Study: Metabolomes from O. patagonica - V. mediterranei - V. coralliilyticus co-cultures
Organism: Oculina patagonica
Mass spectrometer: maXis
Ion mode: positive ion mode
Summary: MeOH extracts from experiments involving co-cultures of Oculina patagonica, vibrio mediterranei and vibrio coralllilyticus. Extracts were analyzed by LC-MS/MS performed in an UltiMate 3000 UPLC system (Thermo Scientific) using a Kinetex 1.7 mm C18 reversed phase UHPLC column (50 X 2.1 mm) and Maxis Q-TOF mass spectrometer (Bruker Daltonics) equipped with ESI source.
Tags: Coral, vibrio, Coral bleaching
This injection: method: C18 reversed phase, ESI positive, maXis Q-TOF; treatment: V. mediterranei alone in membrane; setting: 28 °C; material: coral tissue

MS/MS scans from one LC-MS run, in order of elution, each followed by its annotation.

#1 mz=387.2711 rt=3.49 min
mz = 178.1187 h = 17 | mz = 179.1242 h = 3 | mz = 203.1192 h = 3 | mz = 205.1304 h = 100 ann = C10H18N2NaO+ | mz = 206.1327 h = 11
Call: The ion is C20H36N4NaO2+.

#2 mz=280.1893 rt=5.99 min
mz = 137.0976 h = 7 ann = C9H13O+ | mz = 150.0907 h = 9 ann = C9H12NO+ | mz = 150.1129 h = 8 ann = C6H16NO3+ | mz = 165.0902 h = 8 ann = C10H13O2+ | mz = 194.0813 h = 11 ann = C10H12NO3+ | mz = 195.0880 h = 26 | mz = 221.1083 h = 7 | mz = 224.1288 h = 100 ann = C12H18NO3+ | mz = 225.1331 h = 33 | mz = 280.1921 h = 65 ann = precursor
Call: Ion C16H26NO3+, likely [M+H]+ of C16H25NO3; structure open.

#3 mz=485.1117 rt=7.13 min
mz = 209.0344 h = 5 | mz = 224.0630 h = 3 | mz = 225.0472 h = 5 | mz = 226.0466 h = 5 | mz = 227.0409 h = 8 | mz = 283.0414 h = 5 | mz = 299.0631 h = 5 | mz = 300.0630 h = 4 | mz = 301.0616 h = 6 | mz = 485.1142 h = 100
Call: The ion is C23H21F3N2NaO3S+. Another ion of the same compound would help confirm this.

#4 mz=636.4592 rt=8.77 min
mz = 147.1161 h = 14 ann = C11H15+ | mz = 148.0351 h = 14 | mz = 183.1682 h = 15 | mz = 229.8034 h = 13 | mz = 417.0492 h = 13 | mz = 459.3136 h = 12 | mz = 495.4451 h = 100 ann = C31H59O4+ | mz = 496.4379 h = 46 ann = C30H58NO4+ | mz = 497.4476 h = 17 | mz = 633.4320 h = 20
Call: Fragments are those of a phosphatidylethanolamine. Mass fits PE 28:0, C33H66NO8P, as [M+H]+.

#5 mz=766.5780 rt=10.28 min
mz = 184.0740 h = 100 ann = C5H15NO4P+ | mz = 185.0672 h = 11 | mz = 186.0760 h = 11 | mz = 254.9025 h = 8 | mz = 291.1968 h = 10 ann = C18H27O3+ | mz = 365.1312 h = 9 | mz = 576.2704 h = 6 | mz = 685.0831 h = 7 | mz = 726.1318 h = 7 | mz = 739.5242 h = 6
Call: Lipid: PC O-36:5 (C44H80NO7P, [M+H]+). Sum composition; the individual chains are not resolved.
